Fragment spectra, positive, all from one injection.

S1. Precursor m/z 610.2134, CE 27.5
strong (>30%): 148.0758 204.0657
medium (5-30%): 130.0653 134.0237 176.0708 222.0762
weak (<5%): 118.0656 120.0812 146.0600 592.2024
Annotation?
Best ion formula, uncertain: C28H36NO14+.
Annotated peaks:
- 130.0653 = C9H8N+
- 134.0237 = C7H4NO2+
- 146.0600 = C9H8NO+
- 148.0758 = C9H10NO+
- 176.0708 = C10H10NO2+
- 204.0657 = C11H10NO3+
- 222.0762 = C11H12NO4+
- 592.2024 = C28H34NO13+ (loss of H2O)

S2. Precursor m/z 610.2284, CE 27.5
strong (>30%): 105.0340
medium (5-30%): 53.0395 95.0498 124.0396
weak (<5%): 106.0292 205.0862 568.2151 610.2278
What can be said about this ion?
The ion is C32H36NO11+.
Annotated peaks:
- 53.0395 = C4H5+
- 95.0498 = C6H7O+
- 105.0340 = C7H5O+
- 106.0292 = C6H4NO+
- 124.0396 = C6H6NO2+
- 610.2278 = precursor

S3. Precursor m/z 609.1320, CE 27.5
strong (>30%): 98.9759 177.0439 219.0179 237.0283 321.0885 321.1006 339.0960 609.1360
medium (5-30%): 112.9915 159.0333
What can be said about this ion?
No annotation.

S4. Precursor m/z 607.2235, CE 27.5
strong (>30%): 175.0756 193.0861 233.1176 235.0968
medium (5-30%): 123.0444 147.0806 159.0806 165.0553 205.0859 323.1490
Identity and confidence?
Best ion formula, uncertain: C26H39O16+.
Annotated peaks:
- 123.0444 = C7H7O2+
- 147.0806 = C10H11O+
- 159.0806 = C11H11O+
- 165.0553 = C9H9O3+
- 175.0756 = C11H11O2+
- 193.0861 = C11H13O3+
- 205.0859 = C12H13O3+
- 233.1176 = C14H17O3+
- 235.0968 = C13H15O4+
- 323.1490 = C17H23O6+

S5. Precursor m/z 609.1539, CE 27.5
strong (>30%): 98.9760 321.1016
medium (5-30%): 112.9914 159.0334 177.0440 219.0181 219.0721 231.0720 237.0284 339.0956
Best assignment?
Unassigned.

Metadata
Source given for the study: Euonymus alatus
Instrument: Q Exactive
Data set: Reference metabolome of Euonymus alatus, several tissues, redundant spectra removed
